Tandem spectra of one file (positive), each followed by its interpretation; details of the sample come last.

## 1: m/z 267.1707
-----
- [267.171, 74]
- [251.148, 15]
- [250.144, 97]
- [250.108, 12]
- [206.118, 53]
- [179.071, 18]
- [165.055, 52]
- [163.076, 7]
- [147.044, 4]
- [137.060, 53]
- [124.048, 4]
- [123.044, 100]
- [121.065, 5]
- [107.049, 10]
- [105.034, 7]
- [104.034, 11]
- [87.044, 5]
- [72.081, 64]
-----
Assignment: Composition C14H23N2O3+; not identified further. Class: Phenols. Observed at 0.6 min.
Fragment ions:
72.081 C4H10N+ loss of C10H13NO3
87.044 C4H7O2+ loss of C10H16N2O
104.034 C3H6NO3+ loss of C11H17N
105.034 C7H5O+ loss of C7H18N2O2
107.049 C7H7O+ loss of C7H16N2O2
121.065 C8H9O+ loss of C6H14N2O2
123.044 C7H7O2+ loss of C7H16N2O
137.060 C8H9O2+ loss of C6H14N2O
163.076 C10H11O2+ loss of C4H12N2O
165.055 C9H9O3+ loss of C5H14N2
179.071 C10H11O3+ loss of C4H12N2
206.118 C12H16NO2+ loss of C2H7NO
250.144 C14H20NO3+ loss of NH3
267.171 C14H23N2O3+ (precursor)

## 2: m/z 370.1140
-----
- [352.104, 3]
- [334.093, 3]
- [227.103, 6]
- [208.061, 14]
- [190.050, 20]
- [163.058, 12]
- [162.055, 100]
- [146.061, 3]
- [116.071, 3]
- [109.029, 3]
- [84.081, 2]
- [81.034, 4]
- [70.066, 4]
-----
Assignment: Ion C16H20NO9+, likely [M+H]+ of C16H19NO9; structure open. Observed at 0.6 min.
Fragment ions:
162.055 C9H8NO2+
190.050 C10H8NO3+ loss of C6H12O6
208.061 C10H10NO4+ loss of C6H10O5

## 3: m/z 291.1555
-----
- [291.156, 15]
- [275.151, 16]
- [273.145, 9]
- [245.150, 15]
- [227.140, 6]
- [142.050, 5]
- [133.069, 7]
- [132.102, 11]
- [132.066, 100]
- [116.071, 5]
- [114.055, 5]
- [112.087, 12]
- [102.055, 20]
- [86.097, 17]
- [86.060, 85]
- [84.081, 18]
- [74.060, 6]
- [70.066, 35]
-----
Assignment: Ion C12H23N2O6+, likely [M+H]+ of C12H22N2O6; structure open. Class: Carboxylic acids and derivatives. Observed at 0.6 min.
Fragment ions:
70.066 C4H8N+
74.060 C3H8NO+
84.081 C5H10N+
86.060 C4H8NO+
86.097 C5H12N+
102.055 C4H8NO2+ loss of C8H15NO4
114.055 C5H8NO2+ loss of C7H15NO4
116.071 C5H10NO2+ loss of C7H13NO4
132.066 C5H10NO3+ loss of C7H13NO3
132.102 C6H14NO2+ loss of C6H9NO4
142.050 C6H8NO3+ loss of C6H15NO3
227.140 C11H19N2O3+ loss of CH2O2 + H2O
245.150 C11H21N2O4+ loss of CH2O2
273.145 C12H21N2O5+ loss of H2O
291.156 C12H23N2O6+ (precursor)
Structure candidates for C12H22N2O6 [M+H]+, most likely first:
CCC(C)C(NC(=O)CNC(C(=O)O)C(C)O)C(=O)O (in silico) (0.07)
CC(C)CC(NC(=O)CNC(C(=O)O)C(C)O)C(=O)O (in silico) (0.06)
something else (0.87)

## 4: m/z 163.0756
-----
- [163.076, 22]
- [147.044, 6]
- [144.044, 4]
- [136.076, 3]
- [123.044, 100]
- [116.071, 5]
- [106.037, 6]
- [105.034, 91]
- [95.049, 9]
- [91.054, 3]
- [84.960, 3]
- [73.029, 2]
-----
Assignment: Composition C10H11O2+; not identified further. Observed at 0.7 min.
Fragment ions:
95.049 C6H7O+ loss of C4H4O
105.034 C7H5O+ loss of C3H6O
123.044 C7H7O2+ loss of C3H4
147.044 C9H7O2+ loss of CH4
163.076 C10H11O2+ (precursor)

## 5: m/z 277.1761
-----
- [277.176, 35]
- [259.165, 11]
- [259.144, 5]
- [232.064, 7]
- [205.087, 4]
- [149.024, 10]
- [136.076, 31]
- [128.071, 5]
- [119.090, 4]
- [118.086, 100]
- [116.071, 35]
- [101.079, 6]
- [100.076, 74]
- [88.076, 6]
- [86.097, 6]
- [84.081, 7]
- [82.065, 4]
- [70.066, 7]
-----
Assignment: Ion C12H25N2O5+, likely [M+H]+ of C12H24N2O5; structure open. Class: Carboxylic acids and derivatives. Observed at 0.7 min.
Fragment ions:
70.066 C4H8N+
82.065 C5H8N+ loss of C7H17NO5
84.081 C5H10N+ loss of C7H15NO5
86.097 C5H12N+ loss of C7H13NO5
88.076 C4H10NO+ loss of C8H15NO4
100.076 C5H10NO+ loss of C7H15NO4
116.071 C5H10NO2+ loss of C7H15NO3
118.086 C5H12NO2+ loss of C7H13NO3
128.071 C6H10NO2+ loss of C6H15NO3
136.076 C8H10NO+ loss of C4H15NO4
149.024 C8H5O3+ loss of C4H20N2O2
259.165 C12H23N2O4+ loss of H2O
277.176 C12H25N2O5+ (precursor)

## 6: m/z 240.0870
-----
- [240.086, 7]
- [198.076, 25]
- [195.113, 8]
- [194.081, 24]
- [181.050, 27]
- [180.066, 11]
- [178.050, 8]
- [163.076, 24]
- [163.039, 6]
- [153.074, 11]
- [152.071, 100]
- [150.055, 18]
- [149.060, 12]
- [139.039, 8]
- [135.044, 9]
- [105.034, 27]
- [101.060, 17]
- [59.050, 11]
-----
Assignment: [M+H]+ of C11H13NO5. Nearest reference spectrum N-Acetyl-3-hydroxy-L-tyrosine, CC(=O)NC(Cc1ccc(O)c(O)c1)C(=O)O; the fit is partial, so an isomer is as likely. Belongs to Organic acids and derivatives > Carboxylic acids and derivatives. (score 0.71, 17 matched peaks). Observed at 0.7 min.
Fragment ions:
135.044 C8H7O2+ loss of C3H7NO3
139.039 C7H7O3+ loss of C4H7NO2
152.071 C8H10NO2+ loss of C3H4O3
163.039 C9H7O3+ loss of C2H7NO2
180.066 C9H10NO3+ loss of C2H4O2
181.050 C9H9O4+ loss of C2H5NO
194.081 C10H12NO3+ loss of CH2O2
198.076 C9H12NO4+ loss of C2H2O
240.086 C11H14NO5+ (precursor)

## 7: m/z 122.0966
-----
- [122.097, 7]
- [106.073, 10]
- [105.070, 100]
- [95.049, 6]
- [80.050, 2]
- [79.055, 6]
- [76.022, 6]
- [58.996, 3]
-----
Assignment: Composition C8H12N+; not identified further. Observed at 0.7 min.
Fragment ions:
79.055 C6H7+ loss of C2H5N
105.070 C8H9+ loss of NH3
122.097 C8H12N+ (precursor)

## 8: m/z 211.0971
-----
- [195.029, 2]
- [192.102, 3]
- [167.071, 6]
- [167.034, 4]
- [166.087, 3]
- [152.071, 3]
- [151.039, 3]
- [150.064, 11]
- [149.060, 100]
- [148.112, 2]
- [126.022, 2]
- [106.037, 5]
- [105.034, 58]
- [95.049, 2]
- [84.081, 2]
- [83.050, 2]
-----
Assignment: Ion C11H15O4+, likely [M+H]+ of C11H14O4; structure open. Class: Benzene and substituted derivatives. Observed at 0.7 min.
Fragment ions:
105.034 C7H5O+ loss of C4H10O3
149.060 C9H9O2+ loss of C2H6O2
167.034 C8H7O4+ loss of C3H8
167.071 C9H11O3+ loss of C2H4O
Structure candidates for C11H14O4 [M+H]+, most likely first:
2-(2-Hydroxyethoxy)ethyl benzoate, O=C(OCCOCCO)c1ccccc1 (0.56)
something else (0.44)

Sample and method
Species: Mus musculus
Acquired on: Q Exactive
Study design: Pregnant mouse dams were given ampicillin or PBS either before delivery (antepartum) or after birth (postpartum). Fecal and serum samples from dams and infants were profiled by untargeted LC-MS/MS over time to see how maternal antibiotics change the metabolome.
Method: C18 positive mode DDA Q Exactive
Material: feces
Title: Maternal Infant Mouse Antibiotics
Keywords: antibiotics, milk
MassIVE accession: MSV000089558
